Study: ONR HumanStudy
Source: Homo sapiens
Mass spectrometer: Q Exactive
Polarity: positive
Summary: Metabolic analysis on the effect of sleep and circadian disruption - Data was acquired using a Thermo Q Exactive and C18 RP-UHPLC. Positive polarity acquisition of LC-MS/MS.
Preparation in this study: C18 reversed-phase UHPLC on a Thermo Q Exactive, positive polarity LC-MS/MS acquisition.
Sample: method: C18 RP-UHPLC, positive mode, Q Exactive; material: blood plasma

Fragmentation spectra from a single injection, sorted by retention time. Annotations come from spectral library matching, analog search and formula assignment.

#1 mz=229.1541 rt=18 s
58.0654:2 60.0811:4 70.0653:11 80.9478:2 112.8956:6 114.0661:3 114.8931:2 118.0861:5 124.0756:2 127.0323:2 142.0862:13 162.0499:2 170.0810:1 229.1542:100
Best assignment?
The ion is C11H21N2O3+. Likely class: Carboxylic acids and derivatives.
Structure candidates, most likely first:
- Tmap, CC(C(=O)N1CCCC1C(=O)[O-])[N+](C)(C)C as [M]+: 24%
- C[N+](C)(C)CC(=O)N1CCCCC1C(=O)O as [M]+ (in silico): 4%
- C[N+](C)(C)CCC(=O)N1CCCC1C(=O)O as [M]+ (in silico): 3%
- something else: 69%
Annotated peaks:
- 58.0654 C3H8N+
- 60.0811 C3H10N+
- 70.0653 C4H8N+
- 118.0861 C5H12NO2+
- 124.0756 C7H10NO+
- 142.0862 C7H12NO2+
- 170.0810 C8H12NO3+
- 229.1542 precursor

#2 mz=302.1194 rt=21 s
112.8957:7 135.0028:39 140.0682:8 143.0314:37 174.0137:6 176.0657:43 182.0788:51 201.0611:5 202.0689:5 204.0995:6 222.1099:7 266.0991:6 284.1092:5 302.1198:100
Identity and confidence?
Ion C11H21NNaO7+, likely [M+Na]+ of C11H21NO7; structure open.
Structure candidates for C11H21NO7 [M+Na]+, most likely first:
- CC(C)C(NC(C=O)C(O)C(O)C(O)CO)C(=O)O: 30%
- something else: 70%
Annotated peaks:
- 140.0682 C5H11NNaO2+
- 143.0314 C4H8NaO4+
- 182.0788 C7H13NNaO3+
- 202.0689 C6H13NNaO5+
- 222.1099 C10H17NNaO3+
- 284.1092 C11H19NNaO6+
- 302.1198 precursor

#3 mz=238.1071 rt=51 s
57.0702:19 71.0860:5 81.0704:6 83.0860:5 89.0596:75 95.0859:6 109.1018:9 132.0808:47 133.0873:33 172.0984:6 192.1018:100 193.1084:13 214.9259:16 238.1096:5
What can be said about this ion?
Ion C12H16NO4+, likely [M+H]+ of C12H15NO4; structure open. Likely class: Carboxylic acids and derivatives.
Structure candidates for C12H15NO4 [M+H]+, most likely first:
- 2-[(2-methoxyacetyl)amino]-3-phenylpropanoic acid, COCC(=O)NC(Cc1ccccc1)C(=O)O: 30%
- 2-(2-carboxyethylamino)-3-phenylpropanoic acid, O=C(O)CCNC(Cc1ccccc1)C(=O)O (in silico): 3%
- something else: 67%
Annotated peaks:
- 57.0702 C4H9+
- 71.0860 C5H11+
- 81.0704 C6H9+
- 83.0860 C6H11+
- 89.0596 C4H9O2+
- 95.0859 C7H11+
- 109.1018 C8H13+
- 132.0808 C9H10N+
- 192.1018 C11H14NO2+
- 238.1096 precursor

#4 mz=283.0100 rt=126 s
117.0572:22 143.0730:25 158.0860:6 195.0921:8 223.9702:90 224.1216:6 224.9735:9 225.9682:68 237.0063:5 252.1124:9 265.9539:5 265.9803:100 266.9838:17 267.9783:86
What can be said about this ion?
No annotation.

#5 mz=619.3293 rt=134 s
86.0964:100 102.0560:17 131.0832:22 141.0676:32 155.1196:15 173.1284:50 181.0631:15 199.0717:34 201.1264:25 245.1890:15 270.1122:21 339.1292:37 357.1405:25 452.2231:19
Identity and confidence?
Ion C26H47N6O11+, likely [M+H]+ of C26H46N6O11; structure open.
Annotated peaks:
- 86.0964 C5H12N+
- 173.1284 C8H17N2O2+
- 181.0631 C11H7N3+•
- 201.1264 C14H17O+
- 245.1890 C17H25O+
- 270.1122 C16H16NO3+
- 452.2231 C18H34N3O10+

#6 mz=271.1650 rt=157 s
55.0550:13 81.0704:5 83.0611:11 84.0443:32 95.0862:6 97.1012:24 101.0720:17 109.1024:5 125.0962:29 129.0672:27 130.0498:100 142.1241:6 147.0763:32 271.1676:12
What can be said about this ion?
[M+H]+ of FA 8:1 amide of glutamine, C13H22N2O4; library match, given at the level the spectrum supports. Belongs to N-acyl amide.
Annotated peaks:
- 55.0550 C4H7+
- 81.0704 C6H9+
- 83.0611 C4H7N2+
- 84.0443 C4H6NO+
- 97.1012 C7H13+
- 125.0962 C8H13O+
- 130.0498 C5H8NO3+
- 147.0763 C5H11N2O3+
- 271.1676 precursor

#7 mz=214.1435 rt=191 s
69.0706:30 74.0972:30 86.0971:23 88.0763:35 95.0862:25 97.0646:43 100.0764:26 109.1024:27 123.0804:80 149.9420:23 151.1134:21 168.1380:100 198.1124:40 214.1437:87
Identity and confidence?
Ion C11H20NO3+, likely [M+H]+ of C11H19NO3; structure open.
Structure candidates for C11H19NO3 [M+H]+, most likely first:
- 2-(hex-2-enoylamino)-3-methylbutanoic acid, CCCC=CC(=O)NC(C(=O)O)C(C)C (in silico): 12%
- something else: 88%
Annotated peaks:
- 69.0706 C5H9+
- 74.0972 C4H12N+
- 86.0971 C5H12N+
- 88.0763 C4H10NO+
- 95.0862 C7H11+
- 97.0646 C6H9O+
- 100.0764 C5H10NO+
- 123.0804 C8H11O+
- 168.1380 C10H18NO+
- 198.1124 C10H16NO3+
- 214.1437 precursor

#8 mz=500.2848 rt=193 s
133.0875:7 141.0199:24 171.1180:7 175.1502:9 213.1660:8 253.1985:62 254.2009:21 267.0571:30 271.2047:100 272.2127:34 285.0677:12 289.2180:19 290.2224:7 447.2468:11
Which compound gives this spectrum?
The ion is C25H42NO9+. Likely class: Steroids and steroid derivatives.
Annotated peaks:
- 271.2047 C19H27O+
- 272.2127 C19H28O+•
- 447.2468 C21H37NO9+•

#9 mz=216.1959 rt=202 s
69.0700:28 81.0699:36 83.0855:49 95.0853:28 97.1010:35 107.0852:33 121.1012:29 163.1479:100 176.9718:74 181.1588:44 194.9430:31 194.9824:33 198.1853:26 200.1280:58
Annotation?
The ion is C12H26NO2+.
Annotated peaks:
- 69.0700 C5H9+
- 81.0699 C6H9+
- 83.0855 C6H11+
- 95.0853 C7H11+
- 97.1010 C7H13+
- 107.0852 C8H11+
- 121.1012 C9H13+
- 163.1479 C12H19+
- 181.1588 C12H21O+
- 198.1853 C12H24NO+

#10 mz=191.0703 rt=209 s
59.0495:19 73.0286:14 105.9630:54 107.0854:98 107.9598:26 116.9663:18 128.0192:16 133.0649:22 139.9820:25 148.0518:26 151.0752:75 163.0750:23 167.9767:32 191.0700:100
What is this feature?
The ion is C11H11O3+.
Annotated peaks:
- 59.0495 C3H7O+
- 73.0286 C3H5O2+
- 107.0854 C8H11+
- 133.0649 C9H9O+
- 148.0518 C9H8O2+•
- 163.0750 C10H11O2+
- 191.0700 precursor

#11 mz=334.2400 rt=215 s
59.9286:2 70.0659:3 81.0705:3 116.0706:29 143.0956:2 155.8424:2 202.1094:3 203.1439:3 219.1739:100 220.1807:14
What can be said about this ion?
Ion C20H32NO3+, likely [M+H]+ of C20H31NO3; structure open. Likely class: Carboxylic acids and derivatives.
Structure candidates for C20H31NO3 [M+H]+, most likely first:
- CC(C)(C)c1cc(CN2CCCC2C(=O)O)cc(C(C)(C)C)c1O (in silico): 22%
- something else: 78%
Annotated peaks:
- 116.0706 C5H10NO2+
- 219.1739 C15H23O+

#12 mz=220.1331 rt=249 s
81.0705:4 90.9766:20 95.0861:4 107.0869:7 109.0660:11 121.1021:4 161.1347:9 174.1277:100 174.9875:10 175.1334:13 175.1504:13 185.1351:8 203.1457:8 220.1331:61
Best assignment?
Ion C13H18NO2+, likely [M+H]+ of C13H17NO2; structure open.
Structure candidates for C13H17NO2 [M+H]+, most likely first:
- Pethidinic acid, CN1CCC(C(=O)O)(c2ccccc2)CC1: 14%
- something else: 86%
Annotated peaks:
- 95.0861 C7H11+
- 174.1277 C12H16N+
- 220.1331 precursor

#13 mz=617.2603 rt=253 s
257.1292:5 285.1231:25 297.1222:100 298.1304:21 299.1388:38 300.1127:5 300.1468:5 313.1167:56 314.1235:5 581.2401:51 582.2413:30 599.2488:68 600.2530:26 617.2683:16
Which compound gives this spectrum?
Level 4: C32H31F3N8O2 | [M+H]+.
Annotated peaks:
- 285.1231 C9H14FN8O2+
- 298.1304 C15H16N5O2+
- 299.1388 C10H16FN8O2+
- 300.1468 C15H18N5O2+
- 581.2401 C32H28F3N8+
- 582.2413 C32H30F2N7O2+
- 599.2488 C32H30F3N8O+

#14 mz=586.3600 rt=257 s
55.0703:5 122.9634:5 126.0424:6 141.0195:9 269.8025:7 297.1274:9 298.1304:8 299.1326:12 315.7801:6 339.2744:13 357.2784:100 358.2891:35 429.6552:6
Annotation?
Ion C30H52NO10+, likely [M+NH4]+ of C30H48O10; structure open. Likely class: Steroids and steroid derivatives.
Structure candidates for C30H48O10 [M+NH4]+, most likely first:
- chenodeoxycholoyl-24-O-(beta-glucuronate), CC(CCC(=O)OC1OC(C(=O)O)C(O)C(O)C1O)C1CCC2C3C(O)CC4CC(O)CCC4(C)C3CCC12C: 21%
- hyodeoxycholate 6-O-(beta-glucuronate), CC(CCC(=O)O)C1CCC2C3CC(OC4OC(C(=O)O)C(O)C(O)C4O)C4CC(O)CCC4(C)C3CCC12C: 9%
- deoxycholic acid 3-glucuronide, CC(CCC(=O)O)C1CCC2C3CCC4CC(OC5OC(C(=O)O)C(O)C(O)C5O)CCC4(C)C3CC(O)C12C: 7%
- deoxycholoyl-24-O-(beta-glucuronate), CC(CCC(=O)OC1OC(C(=O)O)C(O)C(O)C1O)C1CCC2C3CCC4CC(O)CCC4(C)C3CC(O)C12C: 6%
- CC(CCC(=O)O)C1CCC2C3C(O)CC4CC(OC5OC(C(=O)O)C(O)C(O)C5O)CCC4(C)C3CCC12C: 5%
- something else: 52%
Annotated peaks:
- 297.1274 C22H17O+
- 299.1326 C11H23O9+
- 357.2784 C24H37O2+

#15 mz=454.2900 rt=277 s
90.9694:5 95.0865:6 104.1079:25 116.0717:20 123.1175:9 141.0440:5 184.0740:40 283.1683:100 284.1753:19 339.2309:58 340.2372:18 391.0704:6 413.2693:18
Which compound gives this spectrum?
Lipid: LPC 13:0 (C21H44NO7P, [M+H]+).
Annotated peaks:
- 123.1175 C9H15+
- 184.0740 C5H15NO4P+
- 283.1683 C12H28O5P+
- 339.2309 C16H36O5P+

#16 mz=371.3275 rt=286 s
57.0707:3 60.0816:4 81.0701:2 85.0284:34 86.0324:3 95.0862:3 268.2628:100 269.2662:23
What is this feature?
The ion is C21H43N2O3+. Likely class: Carboxylic acids and derivatives.
Annotated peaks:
- 85.0284 C4H5O2+
- 268.2628 C17H34NO+

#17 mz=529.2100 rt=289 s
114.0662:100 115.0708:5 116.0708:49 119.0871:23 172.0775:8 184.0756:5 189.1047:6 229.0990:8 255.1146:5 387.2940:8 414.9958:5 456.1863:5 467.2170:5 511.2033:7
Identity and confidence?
Best formula C24H26F2N8O4 as [M+H]+; not identified further.
Annotated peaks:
- 114.0662 C4H8N3O+
- 116.0708 C5H10NO2+
- 119.0871 C6H12FO+
- 456.1863 C23H24F2N5O3+
- 467.2170 C22H27N8O4+
- 511.2033 C24H25F2N8O3+

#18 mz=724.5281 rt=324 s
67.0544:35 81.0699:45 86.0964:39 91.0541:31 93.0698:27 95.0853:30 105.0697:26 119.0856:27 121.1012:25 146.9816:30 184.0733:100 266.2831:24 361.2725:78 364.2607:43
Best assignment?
The ion is C41H75NO7P+. Likely class: Glycerophospholipids.
Annotated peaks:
- 67.0544 C5H7+
- 81.0699 C6H9+
- 86.0964 C5H12N+
- 91.0541 C7H7+
- 93.0698 C7H9+
- 95.0853 C7H11+
- 105.0697 C8H9+
- 119.0856 C9H11+
- 121.1012 C9H13+
- 184.0733 C5H15NO4P+
- 266.2831 C18H36N+
- 361.2725 C23H37O3+
- 364.2607 C18H39NO4P+

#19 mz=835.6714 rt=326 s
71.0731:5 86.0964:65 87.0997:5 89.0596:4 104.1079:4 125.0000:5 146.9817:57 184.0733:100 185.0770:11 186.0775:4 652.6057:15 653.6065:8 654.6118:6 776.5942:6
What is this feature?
The ion is C47H93N2NaO6P+. Likely class: Sphingolipids.
Annotated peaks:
- 86.0964 C5H12N+
- 146.9817 C2H5NaO4P+
- 776.5942 C44H84NNaO6P+

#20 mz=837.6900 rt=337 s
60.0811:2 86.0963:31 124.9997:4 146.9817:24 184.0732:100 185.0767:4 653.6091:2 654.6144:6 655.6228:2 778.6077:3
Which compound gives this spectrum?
Unknown.

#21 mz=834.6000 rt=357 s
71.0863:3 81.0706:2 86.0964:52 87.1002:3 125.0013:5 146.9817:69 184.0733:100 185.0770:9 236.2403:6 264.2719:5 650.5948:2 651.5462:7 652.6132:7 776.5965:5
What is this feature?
The ion is C46H86NNaO8P+. Likely class: Glycerophospholipids.
Annotated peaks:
- 86.0964 C5H12N+
- 146.9817 C2H5NaO4P+

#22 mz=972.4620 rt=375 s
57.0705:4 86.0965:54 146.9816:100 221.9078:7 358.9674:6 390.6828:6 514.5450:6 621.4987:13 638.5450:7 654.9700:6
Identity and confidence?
No annotation.

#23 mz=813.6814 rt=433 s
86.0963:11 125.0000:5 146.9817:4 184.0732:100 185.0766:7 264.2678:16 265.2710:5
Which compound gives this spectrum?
Ion C47H94N2O6P+, likely [M+H]+ of C47H93N2O6P; structure open. Likely class: Sphingolipids.
Annotated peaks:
- 86.0963 C5H12N+
- 125.0000 C2H6O4P+
- 184.0732 C5H15NO4P+
- 264.2678 C18H34N+

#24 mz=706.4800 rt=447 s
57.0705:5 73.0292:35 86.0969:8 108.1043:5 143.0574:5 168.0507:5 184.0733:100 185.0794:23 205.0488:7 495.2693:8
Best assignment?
[M+H]+ of PC O-32:7, C40H68NO7P (rule-based lipid annotation).
Annotated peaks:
- 57.0705 C4H9+
- 73.0292 C3H5O2+
- 86.0969 C5H12N+
- 184.0733 C5H15NO4P+
- 205.0488 C11H9O4+
